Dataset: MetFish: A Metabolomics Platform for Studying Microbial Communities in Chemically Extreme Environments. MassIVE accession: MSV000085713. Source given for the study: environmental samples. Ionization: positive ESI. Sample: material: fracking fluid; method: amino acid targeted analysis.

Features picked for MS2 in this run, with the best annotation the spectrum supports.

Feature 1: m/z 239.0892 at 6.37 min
57.071:2 59.050:8[C3H7O+ (C7H9NaO4 lost)] 73.029:3 89.060:100[C4H9O2+ (C6H7NaO3 lost)] 90.064:3 95.086:3 105.034:11[C7H5O+ (C3H11NaO4 lost)] 133.086:36[C6H13O3+ (C4H3NaO2 lost)] 163.076:14[C10H11O2+ (H5NaO3 lost)] 177.112:2 195.123:4 203.092:4 223.047:3 239.091:12[precursor]
Assignment: Composition C10H16NaO5+; not identified further. Another ion of the same compound would help confirm this. Confidence 0.95.

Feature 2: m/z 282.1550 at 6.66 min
57.071:2 59.050:16[C3H7O+] 69.071:2 81.071:2 83.086:2 87.045:4[C4H7O2+ (C7H17NO5 lost)] 89.060:100[C4H9O2+ (C7H15NO5 lost)] 95.086:3 115.076:2 117.092:5[C6H13O2+ (C5H11NO5 lost)] 131.034:26[C5H7O4+ (C6H17NO3 lost)] 133.086:41[C6H13O3+ (C5H11NO4 lost)] 161.998:4 163.977:3 177.112:6[C8H17O4+ (C3H7NO3 lost)]
Assignment: Composition C11H24NO7+; not identified further. Confidence 0.93.

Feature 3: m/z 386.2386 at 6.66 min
59.050:2 69.070:3 70.066:9 72.081:7 73.029:4 84.045:4 84.082:8 86.097:16 87.045:100[C4H7O2+] 89.061:20[C4H9O2+] 95.050:2 110.072:2 113.060:10[C6H9O2+] 120.081:2 129.103:5 131.071:15[C6H11O3+] 133.086:9[C6H13O3+] 324.329:9
Assignment: Likely formula C16H32O9 ([M+NH4]+, ion C16H36NO9+). Confidence 0.90.

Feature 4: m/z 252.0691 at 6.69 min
59.050:3 89.060:4 89.941:2 90.948:2 98.985:3 107.951:3 116.964:2 125.961:2 133.017:2 133.967:2 151.977:3 152.047:2 161.998:14 163.977:7 171.105:4 226.894:2 237.046:73[C11H11NO3S+•] 238.049:6 252.069:100[precursor]
Assignment: Likely formula C12H13NO3S ([M+H]+, ion C12H14NO3S+). Class: Naphthalenes. Confidence 0.98.
Chance of each structure for C12H13NO3S [M+H]+: 0.50 Dansyl acid, CN(C)c1cccc2c(S(=O)(=O)O)cccc12 | 0.04 5-(dimethylamino)-2-naphthalenesulfonic acid, CN(C)c1cccc2cc(S(=O)(=O)O)ccc12 | 0.46 something else

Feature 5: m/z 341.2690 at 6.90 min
57.071:4[C4H9+] 59.050:6[C3H7O+] 71.086:5[C5H11+] 87.045:38[C4H7O2+] 89.060:82 90.064:2 99.008:26[C4H3O3+] 103.040:100[C4H7O3+] 103.076:5[C5H11O2+] 104.043:3 107.071:3 117.019:20[C4H5O4+] 119.071:3 121.086:3 131.071:12[C6H11O3+] 133.086:44 147.066:7[C6H11O4+ (C14H26 lost)] 163.097:3 175.097:6[C8H15O4+ (C12H22 lost)] 177.113:4 323.019:3 324.266:3
Assignment: Ion formula probably C20H37O4+. Confidence 0.85.

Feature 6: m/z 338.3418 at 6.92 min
57.071:78[C4H9+] 69.071:77[C5H9+] 74.097:61[C4H12N+] 81.071:77[C6H9+] 83.050:60[C5H7O+] 83.086:87[C6H11+] 84.082:45[C5H10N+] 86.097:61[C5H12N+] 87.045:53 88.022:60 95.086:59[C7H11+] 97.065:77[C6H9O+] 97.102:100[C7H13+] 101.060:81 109.066:51[C7H9O+] 109.102:55[C8H13+] 111.081:56[C7H11O+] 111.118:49[C8H15+] 115.076:58 121.102:60[C9H13+] 264.873:45 338.343:60[precursor]
Assignment: [M+H]+ of FA 22:1 amide, C22H43NO. Confidence 0.93.

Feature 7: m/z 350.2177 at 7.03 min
57.071:71[C4H9+] 59.050:30[C3H7O+] 69.071:25[C5H9+] 81.071:28[C6H9+] 85.102:37[C6H13+] 86.097:36 87.045:45[C4H7O2+] 89.060:59[C4H9O2+] 95.086:59[C7H11+] 97.066:88[C6H9O+] 99.045:46[C5H7O2+] 101.060:71[C5H9O2+] 109.102:28[C8H13+] 111.081:31[C7H11O+] 115.076:43[C6H11O2+] 121.102:27[C9H13+] 123.081:76[C8H11O+] 125.060:45[C7H9O2+] 137.096:26[C9H13O+] 139.076:29[C8H11O2+] 149.024:100[C8H5O3+] 183.103:23[C10H15O3+ (C6H17NO4 lost)]
Assignment: Composition C16H32NO7+; not identified further. Confidence 0.98.

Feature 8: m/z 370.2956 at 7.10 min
57.071:5[C4H9+] 71.086:8[C5H11+] 73.048:9 87.045:4[C4H7O2+] 88.022:11 89.060:100 91.058:31 101.060:7[C5H9O2+] 111.045:7[C6H7O2+] 121.065:6[C8H9O+] 129.055:11[C6H9O3+] 133.086:46 147.065:8[C6H11O4+] 165.091:5[C10H13O2+] 177.113:7 227.128:5[C12H19O4+ (C9H21N lost)] 268.264:6[C17H34NO+ (C4H6O3 lost)] 268.978:3 285.010:23 303.021:3 324.327:3 355.070:4
Assignment: Composition C21H40NO4+; not identified further. Confidence 0.95.

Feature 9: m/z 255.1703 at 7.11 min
57.071:5[C4H9+ (C9H14N2O3 lost)] 59.050:4[C3H7O+ (C10H16N2O2 lost)] 69.071:5[C5H9+ (C8H14N2O3 lost)] 73.029:5[C3H5O2+ (C10H18N2O lost)] 74.061:14[C3H8NO+ (C10H15NO2 lost)] 81.071:6[C6H9+ (C7H14N2O3 lost)] 83.086:4[C6H11+ (C7H12N2O3 lost)] 87.045:16[C4H7O2+ (C9H16N2O lost)] 88.022:4 89.060:6 93.070:3[C7H9+ (C6H14N2O3 lost)] 95.086:5[C7H11+ (C6H12N2O3 lost)] 97.066:4[C6H9O+ (C7H14N2O2 lost)] 97.102:3[C7H13+ (C6H10N2O3 lost)] 123.081:4[C8H11O+ (C5H12N2O2 lost)] 123.117:61[C9H15+ (C4H8N2O3 lost)] 124.121:5 138.128:16[C9H16N+ (C4H7NO3 lost)] 166.087:45[C9H12NO2+ (C4H11NO lost)] 213.923:11 222.149:7 255.171:100[precursor]
Assignment: Likely formula C13H22N2O3 ([M+H]+, ion C13H23N2O3+). Confidence 0.92.
Chance of each structure for C13H22N2O3 [M+H]+: 0.50 CC1(C)CC(N2C(=O)CCC2=O)CC(C)(C)N1O | 0.04 CC1(C)CC(NC(=O)C=CC=O)CC(C)(C)N1O | 0.46 something else

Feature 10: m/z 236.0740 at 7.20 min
57.071:7[C4H9+ (C8H5NO2S lost)] 59.050:4[C3H7O+ (C9H7NOS lost)] 84.960:7 87.045:26[C4H7O2+ (C8H7NS lost)] 89.060:5 95.086:4[C7H11+ (C5H3NO2S lost)] 103.040:6 139.035:6 160.076:5[C10H10NO+ (C2H4OS lost)] 161.012:14 171.105:18 172.076:6[C11H10NO+ (CH4OS lost)] 174.014:4 174.093:8 179.023:9 179.107:6 203.095:20[C12H13NO2+•] 213.923:4 218.064:6[C12H12NOS+ (H2O lost)] 218.111:4 221.051:43[C11H11NO2S+•] 236.074:100[precursor]
Assignment: Composition C12H14NO2S+; not identified further. Class: Naphthalenes. Confidence 0.99.

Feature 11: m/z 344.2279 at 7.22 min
70.066:6 86.097:14 87.045:21[C4H7O2+] 88.022:7 89.060:100[C4H9O2+ from *CCOCCO] 95.050:14[C6H7O+] 95.086:8[C7H11+] 97.066:13[C6H9O+] 98.985:18 101.024:7[C4H5O3+] 101.060:15[C5H9O2+] 105.034:8[C7H5O+] 113.060:6[C6H9O2+] 115.076:9[C6H11O2+] 116.071:7 123.081:7[C8H11O+] 133.086:49[C6H13O3+ from *CCOCCOCCO] 163.076:10[C10H11O2+ (C4H23NO6 lost)] 177.112:7[C8H17O4+ from *CCOCCOCCOCCO] 182.082:9[C9H12NO3+ (C5H22O5 lost)] 240.233:12 327.078:14
Assignment: heptaethylene glycol, OCCOCCOCCOCCOCCOCCOCCO; C14H30O8, [M+NH4]+. No standard was run. Confidence 0.92.
Chance of each structure for C14H30O8 [M+NH4]+: 0.92 heptaethylene glycol, OCCOCCOCCOCCOCCOCCOCCO | 0.08 something else

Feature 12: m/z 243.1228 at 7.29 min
57.071:41[C4H9+ (C8H10O5 lost)] 62.061:22 71.086:28[C5H11+ (C7H8O5 lost)] 81.071:18[C6H9+ (C6H10O5 lost)] 95.086:43[C7H11+ (C5H8O5 lost)] 97.065:100[C6H9O+ (C6H10O4 lost)] 101.060:20[C5H9O2+ (C7H10O3 lost)] 109.102:20[C8H13+ (C4H6O5 lost)] 111.081:20[C7H11O+ (C5H8O4 lost)] 113.060:29[C6H9O2+ (C6H10O3 lost)] 115.076:42[C6H11O2+ (C6H8O3 lost)] 121.102:26[C9H13+ (C3H6O5 lost)] 123.081:57[C8H11O+ (C4H8O4 lost)] 123.117:20[C9H15+ (C3H4O5 lost)] 125.060:25[C7H9O2+ (C5H10O3 lost)] 137.097:27[C9H13O+ (C3H6O4 lost)] 139.076:25[C8H11O2+ (C4H8O3 lost)] 165.091:34[C10H13O2+ (C2H6O3 lost)] 167.071:21[C9H11O3+ (C3H8O2 lost)] 179.107:30[C11H15O2+ (CH2O2 + H2O lost)] 207.102:26[C12H15O3+ (2 H2O lost)] 243.120:41
Assignment: Ion C12H19O5+; neutral C12H18O5, RDBE 4; structure open.
